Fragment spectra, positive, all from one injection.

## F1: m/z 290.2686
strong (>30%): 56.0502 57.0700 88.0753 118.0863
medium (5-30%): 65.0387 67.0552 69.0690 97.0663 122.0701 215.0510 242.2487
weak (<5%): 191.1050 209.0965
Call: Ion formula C16H36NO3+; adduct and structure open. Likely class: Organonitrogen compounds. RT = 7.2 min.
Chance of each structure for C16H36NO3 [M]+: dodecyl-hydroxy-bis(2-hydroxyethyl)azanium, CCCCCCCCCCCC[N+](O)(CCO)CCO (0.30) | not listed (0.70)
Assigned peaks: 242.2487 C15H32NO+ | 118.0863 C5H12NO2+ | 88.0753 C4H10NO+ | 69.0690 C5H9+ | 65.0387 C5H5+ | 57.0700 C4H9+ | 56.0502 C3H6N+

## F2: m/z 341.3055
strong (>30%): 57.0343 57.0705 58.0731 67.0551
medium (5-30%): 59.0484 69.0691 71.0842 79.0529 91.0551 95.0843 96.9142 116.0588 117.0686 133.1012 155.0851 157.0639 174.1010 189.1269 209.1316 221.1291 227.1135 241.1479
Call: Ion formula C21H41O3+; adduct and structure open. RT = 7.4 min.
Assigned peaks: 133.1012 C10H13+ | 69.0691 C5H9+ | 67.0551 C5H7+ | 59.0484 C3H7O+ | 57.0705 C4H9+ | 57.0343 C3H5O+

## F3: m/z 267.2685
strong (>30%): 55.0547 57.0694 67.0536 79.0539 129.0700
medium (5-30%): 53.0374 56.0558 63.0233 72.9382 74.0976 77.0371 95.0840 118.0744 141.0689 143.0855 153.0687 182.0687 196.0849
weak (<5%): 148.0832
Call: Ion formula C18H35O+; adduct and structure open. RT = 7.5 min.
Chance of each structure for C18H34O [M+H]+: octadecenal, CCCCCCCCC=CCCCCCCCC=O (0.29) | not listed (0.71)
Assigned peaks: 79.0539 C6H7+ | 67.0536 C5H7+ | 57.0694 C4H9+ | 55.0547 C4H7+

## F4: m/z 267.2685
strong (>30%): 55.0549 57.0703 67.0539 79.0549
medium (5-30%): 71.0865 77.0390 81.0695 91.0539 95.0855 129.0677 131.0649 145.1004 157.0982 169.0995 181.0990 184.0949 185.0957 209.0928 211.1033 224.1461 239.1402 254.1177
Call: Ion formula C18H35O+; adduct and structure open. RT = 7.5 min.
Assigned peaks: 95.0855 C7H11+ | 81.0695 C6H9+ | 79.0549 C6H7+ | 67.0539 C5H7+ | 57.0703 C4H9+ | 55.0549 C4H7+

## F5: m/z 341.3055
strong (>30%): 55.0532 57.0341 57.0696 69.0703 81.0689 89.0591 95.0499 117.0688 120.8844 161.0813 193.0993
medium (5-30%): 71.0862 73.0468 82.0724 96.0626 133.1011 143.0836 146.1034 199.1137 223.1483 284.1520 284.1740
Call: Ion formula C21H41O3+; adduct and structure open. RT = 7.5 min.
Assigned peaks: 133.1011 C10H13+ | 117.0688 C9H9+ | 95.0499 C6H7O+ | 81.0689 C6H9+ | 71.0862 C5H11+ | 69.0703 C5H9+ | 57.0696 C4H9+ | 57.0341 C3H5O+ | 55.0532 C4H7+

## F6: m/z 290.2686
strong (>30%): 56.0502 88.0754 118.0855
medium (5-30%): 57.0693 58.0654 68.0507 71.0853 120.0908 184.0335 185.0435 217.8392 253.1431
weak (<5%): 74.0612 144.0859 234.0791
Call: Ion formula C16H36NO3+; adduct and structure open. RT = 7.6 min.
Chance of each structure for C16H36NO3 [M]+: dodecyl-hydroxy-bis(2-hydroxyethyl)azanium, CCCCCCCCCCCC[N+](O)(CCO)CCO (0.30) | not listed (0.70)
Assigned peaks: 118.0855 C5H12NO2+ | 88.0754 C4H10NO+ | 71.0853 C5H11+ | 58.0654 C3H8N+ | 57.0693 C4H9+ | 56.0502 C3H6N+

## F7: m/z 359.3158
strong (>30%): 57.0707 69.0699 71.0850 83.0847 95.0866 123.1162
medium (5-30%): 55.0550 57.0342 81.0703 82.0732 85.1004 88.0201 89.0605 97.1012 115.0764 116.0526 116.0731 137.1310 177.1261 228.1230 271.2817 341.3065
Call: Lipid MG 18:0 (C21H42O4, [M+H]+); chains and positions are not fixed. RT = 7.6 min.
Assigned peaks: 177.1261 C12H17O+ | 123.1162 C9H15+ | 97.1012 C7H13+ | 85.1004 C6H13+ | 83.0847 C6H11+ | 81.0703 C6H9+ | 71.0850 C5H11+ | 69.0699 C5H9+ | 57.0707 C4H9+ | 57.0342 C3H5O+ | 55.0550 C4H7+

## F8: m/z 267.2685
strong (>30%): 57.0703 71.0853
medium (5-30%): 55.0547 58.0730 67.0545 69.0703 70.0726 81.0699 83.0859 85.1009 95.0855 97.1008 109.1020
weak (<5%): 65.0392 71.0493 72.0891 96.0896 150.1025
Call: Ion formula C18H35O+; adduct and structure open. Likely class: Fatty Acyls. RT = 7.6 min.
Assigned peaks: 109.1020 C8H13+ | 97.1008 C7H13+ | 95.0855 C7H11+ | 85.1009 C6H13+ | 83.0859 C6H11+ | 81.0699 C6H9+ | 71.0853 C5H11+ | 69.0703 C5H9+ | 67.0545 C5H7+ | 57.0703 C4H9+ | 55.0547 C4H7+

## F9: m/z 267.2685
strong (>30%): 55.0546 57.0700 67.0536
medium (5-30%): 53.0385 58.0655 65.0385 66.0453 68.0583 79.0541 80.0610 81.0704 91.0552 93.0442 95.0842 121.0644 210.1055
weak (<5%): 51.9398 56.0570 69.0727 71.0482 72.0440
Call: Ion formula C18H35O+; adduct and structure open. RT = 7.6 min.
Assigned peaks: 81.0704 C6H9+ | 79.0541 C6H7+ | 67.0536 C5H7+ | 65.0385 C5H5+ | 57.0700 C4H9+ | 55.0546 C4H7+ | 53.0385 C4H5+

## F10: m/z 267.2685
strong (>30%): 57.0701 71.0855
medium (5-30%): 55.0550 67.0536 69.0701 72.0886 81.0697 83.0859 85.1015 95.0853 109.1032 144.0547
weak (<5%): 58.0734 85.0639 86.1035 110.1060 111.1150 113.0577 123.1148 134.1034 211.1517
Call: Ion formula C18H35O+; adduct and structure open. RT = 7.7 min.
Assigned peaks: 95.0853 C7H11+ | 85.1015 C6H13+ | 83.0859 C6H11+ | 81.0697 C6H9+ | 71.0855 C5H11+ | 69.0701 C5H9+ | 67.0536 C5H7+ | 57.0701 C4H9+ | 55.0550 C4H7+

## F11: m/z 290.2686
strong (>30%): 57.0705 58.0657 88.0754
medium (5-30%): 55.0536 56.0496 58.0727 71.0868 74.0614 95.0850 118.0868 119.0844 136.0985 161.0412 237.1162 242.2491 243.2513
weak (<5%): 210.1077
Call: Ion formula C16H36NO3+; adduct and structure open. RT = 8.0 min.
Chance of each structure for C16H36NO3 [M]+: dodecyl-hydroxy-bis(2-hydroxyethyl)azanium, CCCCCCCCCCCC[N+](O)(CCO)CCO (0.30) | not listed (0.70)
Assigned peaks: 119.0844 C9H11+ | 118.0868 C5H12NO2+ | 95.0850 C7H11+ | 88.0754 C4H10NO+ | 58.0657 C3H8N+ | 57.0705 C4H9+ | 56.0496 C3H6N+ | 55.0536 C4H7+

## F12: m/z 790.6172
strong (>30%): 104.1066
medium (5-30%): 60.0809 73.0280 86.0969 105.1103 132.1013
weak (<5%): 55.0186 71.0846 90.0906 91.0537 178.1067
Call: Ion formula C47H84NO8+; adduct and structure open. RT = 8.1 min.
Assigned peaks: 132.1013 C6H14NO2+ | 104.1066 C5H14NO+ | 86.0969 C5H12N+ | 73.0280 C3H5O2+ | 60.0809 C3H10N+

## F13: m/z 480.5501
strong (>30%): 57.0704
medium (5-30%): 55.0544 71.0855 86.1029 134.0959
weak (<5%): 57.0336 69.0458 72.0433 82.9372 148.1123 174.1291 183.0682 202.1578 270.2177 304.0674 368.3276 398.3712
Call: Ion formula C33H70N+; adduct and structure open. RT = 8.4 min.
Chance of each structure for C33H69N [M+H]+: N-hexadecyl-N-methylhexadecan-1-amine, CCCCCCCCCCCCCCCCN(C)CCCCCCCCCCCCCCCC (0.14) | not listed (0.86)
Assigned peaks: 71.0855 C5H11+ | 57.0704 C4H9+ | 55.0544 C4H7+

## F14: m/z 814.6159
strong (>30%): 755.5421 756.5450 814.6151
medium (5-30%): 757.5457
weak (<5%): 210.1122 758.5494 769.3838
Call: Unassigned. RT = 8.4 min

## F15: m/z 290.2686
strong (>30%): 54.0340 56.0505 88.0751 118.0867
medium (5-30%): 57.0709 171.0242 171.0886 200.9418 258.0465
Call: Ion formula C16H36NO3+; adduct and structure open. RT = 8.7 min.
Chance of each structure: 16-hydroxypalmitic acid, O=C(O)CCCCCCCCCCCCCCCO as [M+NH4]+ (0.30) | N,N-bis(2-hydroxyethyl)dodecan-1-amine oxide, CCCCCCCCCCCC[N+]([O-])(CCO)CCO as [M+H]+ (0.04) | Hexadecanoic acid, 8-hydroxy-, (S)-, CCCCCCCCC(O)CCCCCCC(=O)O as [M+NH4]+ (0.04) | not listed (0.62)
Assigned peaks: 118.0867 C5H12NO2+ | 88.0751 C4H10NO+ | 54.0340 C3H4N+

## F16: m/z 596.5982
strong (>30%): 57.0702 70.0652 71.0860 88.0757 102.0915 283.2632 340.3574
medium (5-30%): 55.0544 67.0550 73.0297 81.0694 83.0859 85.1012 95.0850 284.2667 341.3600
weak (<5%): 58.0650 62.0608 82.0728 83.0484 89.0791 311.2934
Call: Ion formula C38H78NO3+; adduct and structure open. RT = 9.1 min.
Assigned peaks: 340.3574 C22H46NO+ | 283.2632 C18H35O2+ | 95.0850 C7H11+ | 85.1012 C6H13+ | 83.0859 C6H11+ | 83.0484 C5H7O+ | 81.0694 C6H9+ | 71.0860 C5H11+ | 67.0550 C5H7+ | 57.0702 C4H9+ | 55.0544 C4H7+

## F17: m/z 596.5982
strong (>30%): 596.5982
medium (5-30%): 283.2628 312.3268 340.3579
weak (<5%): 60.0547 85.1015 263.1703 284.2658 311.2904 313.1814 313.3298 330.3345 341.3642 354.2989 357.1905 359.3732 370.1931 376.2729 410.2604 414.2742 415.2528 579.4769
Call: Ion formula C38H78NO3+; adduct and structure open. RT = 9.4 min.
Assigned peaks: 596.5982 C38H78NO3+ (precursor) | 340.3579 C22H46NO+ | 330.3345 C20H44NO2+ | 312.3268 C20H42NO+ | 283.2628 C18H35O2+ | 85.1015 C6H13+

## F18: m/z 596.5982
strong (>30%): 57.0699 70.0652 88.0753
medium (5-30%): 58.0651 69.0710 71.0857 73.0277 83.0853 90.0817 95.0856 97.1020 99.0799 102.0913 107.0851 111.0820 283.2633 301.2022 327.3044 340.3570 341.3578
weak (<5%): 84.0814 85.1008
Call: Ion formula C38H78NO3+; adduct and structure open. RT = 9.4 min.
Assigned peaks: 340.3570 C22H46NO+ | 327.3044 C24H39+ | 283.2633 C18H35O2+ | 107.0851 C8H11+ | 99.0799 C6H11O+ | 97.1020 C7H13+ | 95.0856 C7H11+ | 85.1008 C6H13+ | 83.0853 C6H11+ | 73.0277 C3H5O2+ | 71.0857 C5H11+ | 57.0699 C4H9+

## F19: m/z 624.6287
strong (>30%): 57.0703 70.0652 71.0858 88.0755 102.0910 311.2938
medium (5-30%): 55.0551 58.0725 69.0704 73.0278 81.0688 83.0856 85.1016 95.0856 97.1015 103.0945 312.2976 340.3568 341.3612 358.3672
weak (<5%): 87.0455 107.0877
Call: Ion formula C40H82NO3+; adduct and structure open. RT = 9.4 min.
Chance of each structure for C40H81NO3 [M+H]+: 2-[2-hydroxyethyl(octadecyl)amino]ethyl octadecanoate, CCCCCCCCCCCCCCCCCCN(CCO)CCOC(=O)CCCCCCCCCCCCCCCCC (0.48) | not listed (0.52)
Assigned peaks: 358.3672 C22H48NO2+ | 340.3568 C22H46NO+ | 311.2938 C20H39O2+ | 102.0910 C5H12NO+ | 97.1015 C7H13+ | 95.0856 C7H11+ | 88.0755 C4H10NO+ | 85.1016 C6H13+ | 83.0856 C6H11+ | 81.0688 C6H9+ | 73.0278 C3H5O2+ | 71.0858 C5H11+ | 70.0652 C4H8N+ | 69.0704 C5H9+ | 57.0703 C4H9+ | 55.0551 C4H7+

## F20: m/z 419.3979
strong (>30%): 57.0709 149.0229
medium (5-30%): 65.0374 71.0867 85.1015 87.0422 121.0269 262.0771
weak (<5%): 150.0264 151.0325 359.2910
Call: No confident match or formula. RT = 9.7 min

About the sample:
Species: Tunicata
Mass spectrometer: 6545 Q-TOF LC/MS
Preparation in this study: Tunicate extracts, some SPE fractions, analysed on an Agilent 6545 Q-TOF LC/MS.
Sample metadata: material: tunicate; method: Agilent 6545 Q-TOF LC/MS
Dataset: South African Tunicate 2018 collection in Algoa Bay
